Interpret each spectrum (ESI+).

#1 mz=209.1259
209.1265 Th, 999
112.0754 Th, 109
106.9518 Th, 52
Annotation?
N-(5-acetamidopentyl)acetamide, CC(=O)NCCCCCNC(C)=O; C9H18N2O2, [M+Na]+. No standard was run. Likely class: Carboxylic acids and derivatives. This ion alone may not settle the call. Retention 4.9 min.
Peak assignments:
  209.1265: precursor
  112.0754: C6H10NO+ loss of C3H8NNaO

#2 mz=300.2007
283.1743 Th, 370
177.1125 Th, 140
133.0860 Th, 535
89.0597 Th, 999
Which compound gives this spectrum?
Hexaethylene glycol, OCCOCCOCCOCCOCCOCCO; C12H26O7, [M+NH4]+. No standard was run. Likely class: Organooxygen compounds. Retention 5.2 min.
Peak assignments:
  283.1743: C12H27O7+ loss of NH3
  133.0860: C6H13O3+ from *CCOCCOCCO
  89.0597: C4H9O2+ from *CCOCCO
Ranked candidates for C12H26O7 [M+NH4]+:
  Hexaethylene glycol, OCCOCCOCCOCCOCCOCCO 0.94
  not listed 0.06

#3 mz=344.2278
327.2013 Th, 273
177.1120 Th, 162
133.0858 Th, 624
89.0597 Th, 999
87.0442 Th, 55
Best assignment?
heptaethylene glycol, OCCOCCOCCOCCOCCOCCOCCO; C14H30O8, [M+NH4]+. No standard was run. Likely class: Organooxygen compounds. Retention 5.0 min.
Peak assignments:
  327.2013: C14H31O8+ loss of NH3
  177.1120: C8H17O4+ from *CCOCCOCCOCCO
  133.0858: C6H13O3+ from *CCOCCOCCO
  89.0597: C4H9O2+ from *CCOCCO
  87.0442: C4H7O2+
Ranked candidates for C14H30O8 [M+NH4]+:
  heptaethylene glycol, OCCOCCOCCOCCOCCOCCOCCO 0.96
  not listed 0.04

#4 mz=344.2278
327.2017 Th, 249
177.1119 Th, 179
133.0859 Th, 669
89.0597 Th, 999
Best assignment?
heptaethylene glycol, OCCOCCOCCOCCOCCOCCOCCO; C14H30O8, [M+NH4]+. No standard was run. Likely class: Organooxygen compounds. Retention 4.4 min.
Peak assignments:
  327.2017: C14H31O8+ loss of NH3
  177.1119: C8H17O4+ from *CCOCCOCCOCCO
  133.0859: C6H13O3+ from *CCOCCOCCO
  89.0597: C4H9O2+ from *CCOCCO
Ranked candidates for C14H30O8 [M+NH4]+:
  heptaethylene glycol, OCCOCCOCCOCCOCCOCCOCCO 0.96
  not listed 0.04

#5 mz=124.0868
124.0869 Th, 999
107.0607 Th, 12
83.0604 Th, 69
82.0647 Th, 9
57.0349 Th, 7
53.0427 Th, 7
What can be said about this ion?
The ion is C6H10N3+. Retention 4.7 min.
Peak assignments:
  124.0869: precursor
  107.0607: C6H7N2+ loss of NH3
  83.0604: C4H7N2+ loss of C2H3N
  82.0647: C5H8N+ loss of CH2N2

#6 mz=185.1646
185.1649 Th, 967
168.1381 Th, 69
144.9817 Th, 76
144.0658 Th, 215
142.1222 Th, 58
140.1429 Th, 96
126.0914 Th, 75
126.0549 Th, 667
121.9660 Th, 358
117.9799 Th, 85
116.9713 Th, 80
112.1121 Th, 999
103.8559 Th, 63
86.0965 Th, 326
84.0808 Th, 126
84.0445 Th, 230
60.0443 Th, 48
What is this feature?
The ion is C10H21N2O+. Retention 4.5 min.
Peak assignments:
  185.1649: precursor
  168.1381: C10H18NO+ loss of NH3
  142.1222: C8H16NO+ loss of C2H5N
  140.1429: C9H18N+ loss of CH3NO
  126.0914: C7H12NO+ loss of C3H9N
  112.1121: C7H14N+ loss of C3H7NO
  86.0965: C5H12N+ loss of C5H9NO
  84.0808: C5H10N+
  84.0445: C4H6NO+
  60.0443: C2H6NO+

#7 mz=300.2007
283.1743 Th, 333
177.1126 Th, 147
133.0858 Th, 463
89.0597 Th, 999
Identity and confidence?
Hexaethylene glycol, OCCOCCOCCOCCOCCOCCO; C12H26O7, [M+NH4]+. No standard was run. Likely class: Organooxygen compounds. Retention 4.7 min.
Peak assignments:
  283.1743: C12H27O7+ loss of NH3
  133.0858: C6H13O3+ from *CCOCCOCCO
  89.0597: C4H9O2+ from *CCOCCO
Ranked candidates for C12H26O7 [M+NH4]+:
  Hexaethylene glycol, OCCOCCOCCOCCOCCOCCO 0.94
  not listed 0.06

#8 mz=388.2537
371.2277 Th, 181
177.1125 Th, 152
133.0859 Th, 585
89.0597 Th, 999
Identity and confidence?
Octaethylene glycol, OCCOCCOCCOCCOCCOCCOCCOCCO; C16H34O9, [M+NH4]+. No standard was run. Likely class: Organooxygen compounds. Retention 4.9 min.
Peak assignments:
  371.2277: C16H35O9+ loss of NH3
  177.1125: C8H17O4+ from *CCOCCOCCOCCO
  133.0859: C6H13O3+ from *CCOCCOCCO
  89.0597: C4H9O2+ from *CCOCCO
Ranked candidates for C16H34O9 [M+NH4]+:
  Octaethylene glycol, OCCOCCOCCOCCOCCOCCOCCOCCO 0.90
  not listed 0.10

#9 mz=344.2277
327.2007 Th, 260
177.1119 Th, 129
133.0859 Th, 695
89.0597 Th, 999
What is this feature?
heptaethylene glycol, OCCOCCOCCOCCOCCOCCOCCO; C14H30O8, [M+NH4]+. No standard was run. Likely class: Organooxygen compounds. Retention 4.7 min.
Peak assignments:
  327.2007: C14H31O8+ loss of NH3
  177.1119: C8H17O4+ from *CCOCCOCCOCCO
  133.0859: C6H13O3+ from *CCOCCOCCO
  89.0597: C4H9O2+ from *CCOCCO
Ranked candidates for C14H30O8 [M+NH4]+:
  heptaethylene glycol, OCCOCCOCCOCCOCCOCCOCCO 0.96
  not listed 0.04

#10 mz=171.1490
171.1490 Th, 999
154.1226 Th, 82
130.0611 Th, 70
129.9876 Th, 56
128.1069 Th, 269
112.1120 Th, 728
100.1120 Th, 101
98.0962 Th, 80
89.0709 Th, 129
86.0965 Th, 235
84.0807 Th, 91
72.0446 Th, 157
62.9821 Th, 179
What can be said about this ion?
The ion is C9H19N2O+. Retention 4.6 min.
Peak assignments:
  171.1490: precursor
  154.1226: C9H16NO+ loss of NH3
  128.1069: C7H14NO+ loss of C2H5N
  112.1120: C7H14N+ loss of C2H5NO
  100.1120: C6H14N+ loss of C3H5NO
  98.0962: C6H12N+ loss of C3H7NO
  89.0709: C3H9N2O+ loss of C6H10
  86.0965: C5H12N+ loss of C4H7NO
  84.0807: C5H10N+ loss of C4H9NO
  72.0446: C3H6NO+ loss of C6H13N

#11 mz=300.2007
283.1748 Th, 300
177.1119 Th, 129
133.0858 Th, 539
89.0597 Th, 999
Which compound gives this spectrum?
Hexaethylene glycol, OCCOCCOCCOCCOCCOCCO; C12H26O7, [M+NH4]+. No standard was run. Likely class: Organooxygen compounds. Retention 5.0 min.
Peak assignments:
  283.1748: C12H27O7+ loss of NH3
  133.0858: C6H13O3+ from *CCOCCOCCO
  89.0597: C4H9O2+ from *CCOCCO
Ranked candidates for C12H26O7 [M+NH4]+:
  Hexaethylene glycol, OCCOCCOCCOCCOCCOCCO 0.94
  not listed 0.06

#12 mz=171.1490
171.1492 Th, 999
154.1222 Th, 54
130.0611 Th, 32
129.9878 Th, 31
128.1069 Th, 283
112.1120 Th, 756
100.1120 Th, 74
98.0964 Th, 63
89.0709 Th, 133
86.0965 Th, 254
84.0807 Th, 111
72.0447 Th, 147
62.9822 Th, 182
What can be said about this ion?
C9H19N2O+; most likely C9H18N2O as [M+H]+. No structure assigned. Retention 5.1 min.
Peak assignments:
  171.1492: precursor
  154.1222: C9H16NO+ loss of NH3
  128.1069: C7H14NO+ loss of C2H5N
  112.1120: C7H14N+ loss of C2H5NO
  100.1120: C6H14N+ loss of C3H5NO
  98.0964: C6H12N+ loss of C3H7NO
  89.0709: C3H9N2O+ loss of C6H10
  86.0965: C5H12N+ loss of C4H7NO
  84.0807: C5H10N+ loss of C4H9NO
  72.0447: C3H6NO+ loss of C6H13N

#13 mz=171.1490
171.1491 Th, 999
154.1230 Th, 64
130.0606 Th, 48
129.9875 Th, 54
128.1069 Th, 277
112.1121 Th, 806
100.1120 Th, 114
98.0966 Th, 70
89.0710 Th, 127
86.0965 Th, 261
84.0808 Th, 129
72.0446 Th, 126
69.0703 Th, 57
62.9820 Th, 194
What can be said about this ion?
C9H19N2O+; most likely C9H18N2O as [M+H]+. No structure assigned. Retention 4.8 min.
Peak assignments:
  171.1491: precursor
  154.1230: C9H16NO+ loss of NH3
  128.1069: C7H14NO+ loss of C2H5N
  112.1121: C7H14N+ loss of C2H5NO
  100.1120: C6H14N+ loss of C3H5NO
  98.0966: C6H12N+ loss of C3H7NO
  89.0710: C3H9N2O+ loss of C6H10
  86.0965: C5H12N+ loss of C4H7NO
  84.0808: C5H10N+ loss of C4H9NO
  72.0446: C3H6NO+ loss of C6H13N
  69.0703: C5H9+

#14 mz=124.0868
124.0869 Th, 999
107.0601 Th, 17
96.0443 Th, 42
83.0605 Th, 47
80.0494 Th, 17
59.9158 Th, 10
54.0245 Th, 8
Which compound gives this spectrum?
The ion is C6H10N3+. Retention 4.4 min.
Peak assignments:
  124.0869: precursor
  107.0601: C6H7N2+ loss of NH3
  83.0605: C4H7N2+ loss of C2H3N
  80.0494: C5H6N+ loss of CH4N2

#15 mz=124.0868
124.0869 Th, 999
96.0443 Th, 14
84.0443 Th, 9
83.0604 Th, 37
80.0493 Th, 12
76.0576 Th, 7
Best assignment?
The ion is C6H10N3+. Retention 5.0 min.
Peak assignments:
  124.0869: precursor
  83.0604: C4H7N2+ loss of C2H3N
  80.0493: C5H6N+ loss of CH4N2

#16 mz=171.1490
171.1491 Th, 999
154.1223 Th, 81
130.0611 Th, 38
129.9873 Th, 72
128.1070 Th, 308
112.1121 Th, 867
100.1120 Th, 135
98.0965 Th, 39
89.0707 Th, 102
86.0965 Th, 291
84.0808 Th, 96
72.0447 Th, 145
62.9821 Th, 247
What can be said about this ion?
The ion is C9H19N2O+. Retention 4.3 min.
Peak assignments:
  171.1491: precursor
  154.1223: C9H16NO+ loss of NH3
  128.1070: C7H14NO+ loss of C2H5N
  112.1121: C7H14N+ loss of C2H5NO
  100.1120: C6H14N+ loss of C3H5NO
  98.0965: C6H12N+ loss of C3H7NO
  89.0707: C3H9N2O+ loss of C6H10
  86.0965: C5H12N+ loss of C4H7NO
  84.0808: C5H10N+ loss of C4H9NO
  72.0447: C3H6NO+ loss of C6H13N

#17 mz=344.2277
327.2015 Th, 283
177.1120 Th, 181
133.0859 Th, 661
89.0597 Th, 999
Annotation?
heptaethylene glycol, OCCOCCOCCOCCOCCOCCOCCO; C14H30O8, [M+NH4]+. No standard was run. Likely class: Organooxygen compounds. Retention 5.2 min.
Peak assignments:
  327.2015: C14H31O8+ loss of NH3
  177.1120: C8H17O4+ from *CCOCCOCCOCCO
  133.0859: C6H13O3+ from *CCOCCOCCO
  89.0597: C4H9O2+ from *CCOCCO
Ranked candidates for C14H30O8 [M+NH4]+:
  heptaethylene glycol, OCCOCCOCCOCCOCCOCCOCCO 0.96
  not listed 0.04

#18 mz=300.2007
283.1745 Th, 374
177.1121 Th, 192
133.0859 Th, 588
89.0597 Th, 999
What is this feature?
Hexaethylene glycol, OCCOCCOCCOCCOCCOCCO; C12H26O7, [M+NH4]+. No standard was run. Likely class: Organooxygen compounds. Retention 4.2 min.
Peak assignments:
  283.1745: C12H27O7+ loss of NH3
  133.0859: C6H13O3+ from *CCOCCOCCO
  89.0597: C4H9O2+ from *CCOCCO
Ranked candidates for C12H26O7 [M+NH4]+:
  Hexaethylene glycol, OCCOCCOCCOCCOCCOCCO 0.94
  not listed 0.06

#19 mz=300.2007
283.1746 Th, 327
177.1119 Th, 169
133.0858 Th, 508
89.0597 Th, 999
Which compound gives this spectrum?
Hexaethylene glycol, OCCOCCOCCOCCOCCOCCO; C12H26O7, [M+NH4]+. No standard was run. Likely class: Organooxygen compounds. Retention 4.4 min.
Peak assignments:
  283.1746: C12H27O7+ loss of NH3
  133.0858: C6H13O3+ from *CCOCCOCCO
  89.0597: C4H9O2+ from *CCOCCO
Ranked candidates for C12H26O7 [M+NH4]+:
  Hexaethylene glycol, OCCOCCOCCOCCOCCOCCO 0.94
  not listed 0.06

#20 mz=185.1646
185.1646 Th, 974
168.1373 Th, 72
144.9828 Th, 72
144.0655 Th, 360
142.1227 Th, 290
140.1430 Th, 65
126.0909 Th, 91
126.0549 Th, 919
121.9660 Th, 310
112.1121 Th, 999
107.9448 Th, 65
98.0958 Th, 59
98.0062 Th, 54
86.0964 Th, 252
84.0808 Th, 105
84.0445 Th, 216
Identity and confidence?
The ion is C10H21N2O+. Retention 5.0 min.
Peak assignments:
  185.1646: precursor
  168.1373: C10H18NO+ loss of NH3
  142.1227: C8H16NO+ loss of C2H5N
  140.1430: C9H18N+ loss of CH3NO
  126.0909: C7H12NO+ loss of C3H9N
  112.1121: C7H14N+ loss of C3H7NO
  98.0958: C6H12N+ loss of C4H9NO
  86.0964: C5H12N+ loss of C5H9NO
  84.0808: C5H10N+
  84.0445: C4H6NO+

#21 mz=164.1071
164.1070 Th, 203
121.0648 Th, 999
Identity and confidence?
The ion is C10H14NO+. Retention 5.2 min.
Peak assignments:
  164.1070: precursor
  121.0648: C8H9O+ loss of C2H5N

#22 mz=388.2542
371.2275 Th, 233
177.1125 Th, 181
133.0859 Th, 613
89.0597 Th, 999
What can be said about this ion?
Octaethylene glycol, OCCOCCOCCOCCOCCOCCOCCOCCO; C16H34O9, [M+NH4]+. No standard was run. Likely class: Organooxygen compounds. Retention 4.7 min.
Peak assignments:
  371.2275: C16H35O9+ loss of NH3
  177.1125: C8H17O4+ from *CCOCCOCCOCCO
  133.0859: C6H13O3+ from *CCOCCOCCO
  89.0597: C4H9O2+ from *CCOCCO
Ranked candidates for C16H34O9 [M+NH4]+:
  Octaethylene glycol, OCCOCCOCCOCCOCCOCCOCCOCCO 0.91
  not listed 0.09

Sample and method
Acquired on: Q Exactive
Study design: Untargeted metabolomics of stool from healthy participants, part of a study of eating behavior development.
Method: C18 RP-UHPLC, Q Exactive, positive mode
Run type: blank
Dataset: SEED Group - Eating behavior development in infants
